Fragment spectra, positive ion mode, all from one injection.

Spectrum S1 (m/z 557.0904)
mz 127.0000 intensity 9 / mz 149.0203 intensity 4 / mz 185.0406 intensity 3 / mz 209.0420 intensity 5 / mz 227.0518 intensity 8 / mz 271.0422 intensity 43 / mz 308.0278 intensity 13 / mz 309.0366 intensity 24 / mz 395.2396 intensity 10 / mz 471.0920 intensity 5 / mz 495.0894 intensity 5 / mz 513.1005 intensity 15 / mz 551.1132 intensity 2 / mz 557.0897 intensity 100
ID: Fragments: 309.0366 C15H10NaO6+, 271.0422 C9H12NaO8+. C24H22NaO14+; most likely C24H22O14 as [M+Na]+. No structure assigned. RT 319 s.
Possible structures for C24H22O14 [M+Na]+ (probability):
0.49 UNII-Y21Y84KXUM, O=C(O)CC(=O)OCC1OC(Oc2c(-c3ccc(O)cc3)oc3cc(O)cc(O)c3c2=O)C(O)C(O)C1O
0.13 O=C(O)CC(=O)OC1C(O)C(CO)OC(Oc2c(-c3ccc(O)cc3)oc3cc(O)cc(O)c3c2=O)C1O
0.11 O=C(O)CC(=O)OC1C(CO)OC(Oc2c(-c3ccc(O)cc3)oc3cc(O)cc(O)c3c2=O)C(O)C1O
0.27 none of these

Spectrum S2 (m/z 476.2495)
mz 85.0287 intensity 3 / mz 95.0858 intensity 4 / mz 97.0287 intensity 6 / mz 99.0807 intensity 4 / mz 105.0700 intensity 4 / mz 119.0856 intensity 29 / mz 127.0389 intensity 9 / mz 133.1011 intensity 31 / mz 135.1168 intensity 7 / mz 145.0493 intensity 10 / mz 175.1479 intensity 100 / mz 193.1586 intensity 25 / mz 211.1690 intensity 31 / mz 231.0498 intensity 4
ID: C22H38NO10+; most likely C22H34O10 as [M+NH4]+. No structure assigned. RT 319 s.
Possible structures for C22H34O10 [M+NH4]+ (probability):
0.26 CC1=CC(=O)CC(C)(C)C1CCC(C)OC1OC(COC(=O)CC(=O)O)C(O)C(O)C1O
0.74 none of these

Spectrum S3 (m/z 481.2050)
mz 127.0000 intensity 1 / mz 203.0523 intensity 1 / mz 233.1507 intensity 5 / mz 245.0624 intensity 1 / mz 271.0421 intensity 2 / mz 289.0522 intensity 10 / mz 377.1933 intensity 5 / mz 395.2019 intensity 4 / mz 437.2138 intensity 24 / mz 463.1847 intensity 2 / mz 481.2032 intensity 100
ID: C22H34NaO10+; most likely C22H34O10 as [M+Na]+. No structure assigned. RT 319 s.
Possible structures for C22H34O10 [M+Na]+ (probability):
0.10 CC1=CC(O)CC(C)(C)C1C=CC(C)OC1OC(COC(=O)CC(=O)O)C(O)C(O)C1O (in silico)
0.04 CC1=C(C=CC(C)O)C(C)(C)CC(OC2OC(COC(=O)CC(=O)O)C(O)C(O)C2O)C1 (in silico)
0.86 none of these

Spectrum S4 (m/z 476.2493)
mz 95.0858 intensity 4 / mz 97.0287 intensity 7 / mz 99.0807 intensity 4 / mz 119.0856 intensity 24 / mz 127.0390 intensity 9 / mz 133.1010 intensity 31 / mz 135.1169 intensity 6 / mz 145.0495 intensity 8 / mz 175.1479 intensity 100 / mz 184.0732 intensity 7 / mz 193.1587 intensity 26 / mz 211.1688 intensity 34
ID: C22H38NO10+; most likely C22H34O10 as [M+NH4]+. No structure assigned. RT 320 s.
Possible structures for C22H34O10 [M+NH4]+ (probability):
0.38 CC1=CC(=O)CC(C)(C)C1CCC(C)OC1OC(COC(=O)CC(=O)O)C(O)C(O)C1O
0.04 CC(=O)CCC1=C(C)CC(OC2OC(COC(=O)CC(=O)O)C(O)C(O)C2O)CC1(C)C (in silico)
0.58 none of these

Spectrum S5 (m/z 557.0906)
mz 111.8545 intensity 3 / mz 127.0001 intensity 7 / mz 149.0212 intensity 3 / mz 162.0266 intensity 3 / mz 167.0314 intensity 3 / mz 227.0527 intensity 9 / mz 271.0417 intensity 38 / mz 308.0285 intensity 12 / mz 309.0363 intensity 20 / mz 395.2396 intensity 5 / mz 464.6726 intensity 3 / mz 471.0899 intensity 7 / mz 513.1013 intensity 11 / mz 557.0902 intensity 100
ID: C24H22NaO14+; most likely C24H22O14 as [M+Na]+. No structure assigned. RT 320 s.
Possible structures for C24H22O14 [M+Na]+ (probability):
0.49 UNII-Y21Y84KXUM, O=C(O)CC(=O)OCC1OC(Oc2c(-c3ccc(O)cc3)oc3cc(O)cc(O)c3c2=O)C(O)C(O)C1O
0.13 O=C(O)CC(=O)OC1C(O)C(CO)OC(Oc2c(-c3ccc(O)cc3)oc3cc(O)cc(O)c3c2=O)C1O
0.11 O=C(O)CC(=O)OC1C(CO)OC(Oc2c(-c3ccc(O)cc3)oc3cc(O)cc(O)c3c2=O)C(O)C1O
0.27 none of these

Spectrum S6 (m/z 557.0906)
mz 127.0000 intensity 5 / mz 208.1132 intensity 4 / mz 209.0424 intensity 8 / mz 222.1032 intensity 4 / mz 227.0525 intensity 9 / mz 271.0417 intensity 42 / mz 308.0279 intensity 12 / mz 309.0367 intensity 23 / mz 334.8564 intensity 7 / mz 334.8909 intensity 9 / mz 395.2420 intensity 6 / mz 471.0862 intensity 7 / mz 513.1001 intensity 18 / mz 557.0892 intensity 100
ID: Peaks explained: 513.1001 C23H22NaO12+, 309.0367 C15H10NaO6+, 271.0417 C9H12NaO8+, 227.0525 C8H12NaO6+, 209.0424 C8H10NaO5+, 127.0000 C3H4NaO4+. C24H22NaO14+; most likely C24H22O14 as [M+Na]+. No structure assigned. RT 322 s.
Possible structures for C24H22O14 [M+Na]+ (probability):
0.49 UNII-Y21Y84KXUM, O=C(O)CC(=O)OCC1OC(Oc2c(-c3ccc(O)cc3)oc3cc(O)cc(O)c3c2=O)C(O)C(O)C1O
0.13 O=C(O)CC(=O)OC1C(O)C(CO)OC(Oc2c(-c3ccc(O)cc3)oc3cc(O)cc(O)c3c2=O)C1O
0.11 O=C(O)CC(=O)OC1C(CO)OC(Oc2c(-c3ccc(O)cc3)oc3cc(O)cc(O)c3c2=O)C(O)C1O
0.27 none of these

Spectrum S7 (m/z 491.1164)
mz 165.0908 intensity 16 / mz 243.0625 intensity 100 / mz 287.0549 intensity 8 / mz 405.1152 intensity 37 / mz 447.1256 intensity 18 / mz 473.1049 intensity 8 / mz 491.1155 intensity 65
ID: C21H24NaO12+; most likely C21H24O12 as [M+Na]+. No structure assigned. RT 325 s.

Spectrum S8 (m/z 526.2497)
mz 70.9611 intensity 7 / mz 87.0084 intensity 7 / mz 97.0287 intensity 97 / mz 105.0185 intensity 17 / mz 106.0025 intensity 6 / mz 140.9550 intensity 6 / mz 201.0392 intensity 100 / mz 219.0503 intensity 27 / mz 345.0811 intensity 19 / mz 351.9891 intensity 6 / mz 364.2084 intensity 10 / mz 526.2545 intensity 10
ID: C22H40NO13+; most likely C22H36O13 as [M+NH4]+. No structure assigned. RT 327 s.

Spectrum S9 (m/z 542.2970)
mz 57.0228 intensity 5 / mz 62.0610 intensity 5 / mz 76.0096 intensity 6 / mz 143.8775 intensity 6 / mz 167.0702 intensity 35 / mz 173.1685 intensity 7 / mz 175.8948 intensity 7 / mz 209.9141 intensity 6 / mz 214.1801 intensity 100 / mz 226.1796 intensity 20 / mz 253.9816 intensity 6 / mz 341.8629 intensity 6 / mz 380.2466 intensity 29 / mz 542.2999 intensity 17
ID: No confident match or formula. RT 332 s.

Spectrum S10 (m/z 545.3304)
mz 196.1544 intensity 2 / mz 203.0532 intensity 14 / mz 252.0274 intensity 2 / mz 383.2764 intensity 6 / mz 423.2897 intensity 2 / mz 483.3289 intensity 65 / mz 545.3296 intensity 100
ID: No annotation. RT 334 s.

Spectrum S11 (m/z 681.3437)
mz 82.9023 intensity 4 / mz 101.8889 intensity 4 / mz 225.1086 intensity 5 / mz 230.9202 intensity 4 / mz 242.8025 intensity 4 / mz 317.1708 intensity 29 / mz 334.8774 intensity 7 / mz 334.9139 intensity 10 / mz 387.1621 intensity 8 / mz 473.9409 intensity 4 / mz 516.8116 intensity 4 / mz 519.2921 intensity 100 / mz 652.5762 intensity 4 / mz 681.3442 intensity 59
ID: Unassigned. RT 334 s.

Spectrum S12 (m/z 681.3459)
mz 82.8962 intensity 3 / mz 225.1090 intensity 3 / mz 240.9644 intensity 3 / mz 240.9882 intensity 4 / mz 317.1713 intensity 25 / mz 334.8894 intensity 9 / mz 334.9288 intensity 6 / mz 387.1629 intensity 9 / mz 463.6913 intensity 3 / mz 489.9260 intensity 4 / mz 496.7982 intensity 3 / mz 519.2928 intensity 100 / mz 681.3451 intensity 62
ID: C33H54NaO13+; most likely C33H54O13 as [M+Na]+. No structure assigned. RT 335 s.

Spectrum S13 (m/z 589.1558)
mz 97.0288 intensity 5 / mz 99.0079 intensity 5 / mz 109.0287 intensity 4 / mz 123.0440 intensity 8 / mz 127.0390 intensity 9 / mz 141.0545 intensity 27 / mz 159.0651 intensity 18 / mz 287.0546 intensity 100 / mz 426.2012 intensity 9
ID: Peaks explained: 287.0546 C15H11O6+, 159.0651 C7H11O4+, 141.0545 C7H9O3+, 127.0390 C6H7O3+. C28H29O14+; most likely C28H28O14 as [M+H]+. No structure assigned. RT 337 s.

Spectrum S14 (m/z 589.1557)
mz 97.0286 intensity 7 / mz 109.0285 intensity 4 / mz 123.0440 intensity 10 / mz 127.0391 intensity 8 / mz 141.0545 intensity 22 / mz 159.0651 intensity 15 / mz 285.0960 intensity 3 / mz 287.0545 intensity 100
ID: Main product ions: 287.0545 C15H11O6+, 159.0651 C7H11O4+, 141.0545 C7H9O3+, 123.0440 C7H7O2+. Best ion formula, uncertain: C28H29O14+. RT 340 s.

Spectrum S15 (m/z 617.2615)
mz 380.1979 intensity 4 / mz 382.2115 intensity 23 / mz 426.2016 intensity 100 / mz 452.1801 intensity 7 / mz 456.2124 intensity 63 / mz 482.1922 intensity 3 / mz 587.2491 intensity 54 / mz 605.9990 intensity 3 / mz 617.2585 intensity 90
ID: No annotation. RT 342 s.

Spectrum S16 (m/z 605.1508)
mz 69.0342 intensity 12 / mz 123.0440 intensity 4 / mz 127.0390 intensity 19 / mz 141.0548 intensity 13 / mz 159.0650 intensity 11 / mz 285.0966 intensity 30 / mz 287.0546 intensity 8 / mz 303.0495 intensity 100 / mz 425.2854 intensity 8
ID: Fragments: 303.0495 C15H11O7+, 285.0966 C13H17O7+, 141.0548 C7H9O3+, 127.0390 C6H7O3+. C28H29O15+; most likely C28H28O15 as [M+H]+. No structure assigned. RT 347 s.

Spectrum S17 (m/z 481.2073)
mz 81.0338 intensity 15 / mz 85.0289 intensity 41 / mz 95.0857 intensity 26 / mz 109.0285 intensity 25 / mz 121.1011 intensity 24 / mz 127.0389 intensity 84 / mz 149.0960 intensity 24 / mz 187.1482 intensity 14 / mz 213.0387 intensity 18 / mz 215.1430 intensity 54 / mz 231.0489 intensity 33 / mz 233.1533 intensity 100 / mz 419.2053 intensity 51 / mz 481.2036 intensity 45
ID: Main product ions: 233.1533 C15H21O2+, 127.0389 C6H7O3+. The ion is C24H33O10+. RT 349 s.

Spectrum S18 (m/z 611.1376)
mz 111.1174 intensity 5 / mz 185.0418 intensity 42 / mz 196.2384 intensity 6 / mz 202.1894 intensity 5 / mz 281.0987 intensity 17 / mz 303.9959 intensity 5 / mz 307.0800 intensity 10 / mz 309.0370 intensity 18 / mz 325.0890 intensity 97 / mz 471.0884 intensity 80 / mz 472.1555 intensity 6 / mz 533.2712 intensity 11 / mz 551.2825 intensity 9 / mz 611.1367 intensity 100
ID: C28H28NaO14+; most likely C28H28O14 as [M+Na]+. No structure assigned. RT 349 s.

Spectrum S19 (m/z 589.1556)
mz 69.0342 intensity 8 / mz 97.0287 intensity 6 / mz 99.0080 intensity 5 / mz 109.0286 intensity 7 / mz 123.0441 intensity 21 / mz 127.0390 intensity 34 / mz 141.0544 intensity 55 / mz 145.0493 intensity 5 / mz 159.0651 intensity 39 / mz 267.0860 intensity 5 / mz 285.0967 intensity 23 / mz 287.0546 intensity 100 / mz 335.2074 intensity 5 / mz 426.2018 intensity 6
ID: Fragments: 287.0546 C15H11O6+, 159.0651 C7H11O4+, 141.0544 C7H9O3+, 127.0390 C6H7O3+. C28H29O14+; most likely C28H28O14 as [M+H]+. No structure assigned. RT 350 s.

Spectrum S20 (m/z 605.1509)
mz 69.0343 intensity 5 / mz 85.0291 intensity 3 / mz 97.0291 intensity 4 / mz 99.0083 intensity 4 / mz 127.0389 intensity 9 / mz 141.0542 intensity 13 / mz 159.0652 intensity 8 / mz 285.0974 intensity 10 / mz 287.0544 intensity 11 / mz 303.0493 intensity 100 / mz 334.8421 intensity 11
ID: C28H29O15+; most likely C28H28O15 as [M+H]+. No structure assigned. RT 353 s.

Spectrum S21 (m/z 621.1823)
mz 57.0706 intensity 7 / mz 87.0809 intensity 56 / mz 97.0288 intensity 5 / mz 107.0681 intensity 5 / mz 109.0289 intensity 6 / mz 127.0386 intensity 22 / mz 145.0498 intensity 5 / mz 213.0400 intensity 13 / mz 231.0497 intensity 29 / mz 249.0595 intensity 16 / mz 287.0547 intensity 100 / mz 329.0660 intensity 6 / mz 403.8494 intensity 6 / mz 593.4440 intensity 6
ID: Best ion formula, uncertain: C29H33O15+. RT 353 s.

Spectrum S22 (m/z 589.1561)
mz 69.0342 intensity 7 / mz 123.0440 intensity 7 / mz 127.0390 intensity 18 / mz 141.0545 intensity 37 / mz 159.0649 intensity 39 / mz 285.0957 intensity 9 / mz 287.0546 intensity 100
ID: Best ion formula, uncertain: C28H29O14+. RT 356 s.

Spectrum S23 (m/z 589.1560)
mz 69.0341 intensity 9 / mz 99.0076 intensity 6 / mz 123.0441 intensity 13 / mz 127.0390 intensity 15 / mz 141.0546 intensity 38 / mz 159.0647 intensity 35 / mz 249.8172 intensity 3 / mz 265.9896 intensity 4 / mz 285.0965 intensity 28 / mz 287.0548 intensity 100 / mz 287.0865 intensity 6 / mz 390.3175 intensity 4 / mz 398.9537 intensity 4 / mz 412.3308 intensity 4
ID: Main product ions: 287.0548 C15H11O6+, 285.0965 C13H17O7+, 159.0647 C7H11O4+, 141.0546 C7H9O3+, 127.0390 C6H7O3+, 123.0441 C7H7O2+. C28H29O14+; most likely C28H28O14 as [M+H]+. No structure assigned. RT 357 s.

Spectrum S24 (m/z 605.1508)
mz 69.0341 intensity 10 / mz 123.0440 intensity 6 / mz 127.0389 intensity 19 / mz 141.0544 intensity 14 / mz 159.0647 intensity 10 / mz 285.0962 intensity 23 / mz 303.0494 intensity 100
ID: Best ion formula, uncertain: C28H29O15+. RT 359 s.

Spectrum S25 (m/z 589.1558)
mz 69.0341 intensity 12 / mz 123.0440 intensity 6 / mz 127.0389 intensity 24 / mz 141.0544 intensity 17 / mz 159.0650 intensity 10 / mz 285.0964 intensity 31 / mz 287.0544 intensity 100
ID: Fragments: 287.0544 C15H11O6+, 285.0964 C13H17O7+, 159.0650 C7H11O4+, 141.0544 C7H9O3+, 127.0389 C6H7O3+, 69.0341 C4H5O+. Best ion formula, uncertain: C28H29O14+. RT 359 s.

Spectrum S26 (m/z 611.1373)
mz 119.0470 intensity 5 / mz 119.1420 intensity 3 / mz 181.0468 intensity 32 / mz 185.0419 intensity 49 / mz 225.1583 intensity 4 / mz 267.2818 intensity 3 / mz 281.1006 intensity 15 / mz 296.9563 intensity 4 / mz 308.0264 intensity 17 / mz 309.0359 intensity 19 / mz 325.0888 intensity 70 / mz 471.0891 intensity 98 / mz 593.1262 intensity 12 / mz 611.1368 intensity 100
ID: C28H28NaO14+; most likely C28H28O14 as [M+Na]+. No structure assigned. RT 360 s.

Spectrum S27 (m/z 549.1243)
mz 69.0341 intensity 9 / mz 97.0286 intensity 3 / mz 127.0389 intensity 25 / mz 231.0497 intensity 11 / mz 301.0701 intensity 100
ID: Fragment formulas: 301.0701 C16H13O6+, 231.0497 C9H11O7+, 127.0389 C6H7O3+, 69.0341 C4H5O+. C25H25O14+; most likely C25H24O14 as [M+H]+. No structure assigned. Class: Flavonoids. RT 360 s.
Possible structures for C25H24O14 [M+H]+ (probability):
0.12 COc1cc(O)c2c(=O)c(OC3OC(COC(=O)CC(=O)O)C(O)C(O)C3O)c(-c3ccc(O)cc3)oc2c1 (in silico)
0.88 none of these

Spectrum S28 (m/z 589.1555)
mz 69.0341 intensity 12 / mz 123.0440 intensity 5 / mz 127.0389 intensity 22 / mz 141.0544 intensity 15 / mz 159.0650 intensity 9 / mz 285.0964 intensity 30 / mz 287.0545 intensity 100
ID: Assigned ions: 287.0545 C15H11O6+, 285.0964 C13H17O7+. Best ion formula, uncertain: C28H29O14+. RT 360 s.

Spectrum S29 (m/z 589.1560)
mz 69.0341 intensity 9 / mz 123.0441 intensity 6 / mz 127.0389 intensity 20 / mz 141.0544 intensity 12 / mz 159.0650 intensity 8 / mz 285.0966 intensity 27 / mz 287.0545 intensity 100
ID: Best ion formula, uncertain: C28H29O14+. RT 361 s.

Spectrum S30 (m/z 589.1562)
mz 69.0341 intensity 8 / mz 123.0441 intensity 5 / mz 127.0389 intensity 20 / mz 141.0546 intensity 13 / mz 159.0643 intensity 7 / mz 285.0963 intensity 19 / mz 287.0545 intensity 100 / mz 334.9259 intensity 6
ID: C28H29O14+; most likely C28H28O14 as [M+H]+. No structure assigned. RT 362 s.

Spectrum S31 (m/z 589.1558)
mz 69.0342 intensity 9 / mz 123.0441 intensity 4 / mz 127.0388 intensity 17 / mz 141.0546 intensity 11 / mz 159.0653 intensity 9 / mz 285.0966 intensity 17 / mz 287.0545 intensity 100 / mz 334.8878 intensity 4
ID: C28H29O14+; most likely C28H28O14 as [M+H]+. No structure assigned. RT 363 s.

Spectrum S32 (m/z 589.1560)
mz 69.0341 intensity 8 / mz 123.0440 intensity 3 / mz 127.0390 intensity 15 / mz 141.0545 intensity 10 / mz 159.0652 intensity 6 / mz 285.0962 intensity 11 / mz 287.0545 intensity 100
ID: Best ion formula, uncertain: C28H29O14+. RT 363 s.

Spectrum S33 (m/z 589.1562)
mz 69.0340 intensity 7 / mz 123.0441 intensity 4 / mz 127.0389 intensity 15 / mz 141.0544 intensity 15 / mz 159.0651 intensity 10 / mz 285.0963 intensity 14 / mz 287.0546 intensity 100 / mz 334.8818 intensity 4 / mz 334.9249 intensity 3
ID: Main product ions: 287.0546 C15H11O6+, 141.0544 C7H9O3+, 127.0389 C6H7O3+. C28H29O14+; most likely C28H28O14 as [M+H]+. No structure assigned. RT 365 s.

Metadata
Organism or sample type: Dryopteris
Acquired on: Orbitrap Fusion
Study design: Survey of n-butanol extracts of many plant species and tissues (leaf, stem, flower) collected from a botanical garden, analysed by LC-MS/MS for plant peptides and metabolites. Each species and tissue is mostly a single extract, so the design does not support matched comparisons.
Material: leaf
Setting: botanical garden, adult live plants
Study: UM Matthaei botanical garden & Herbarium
Tags: Plant peptides
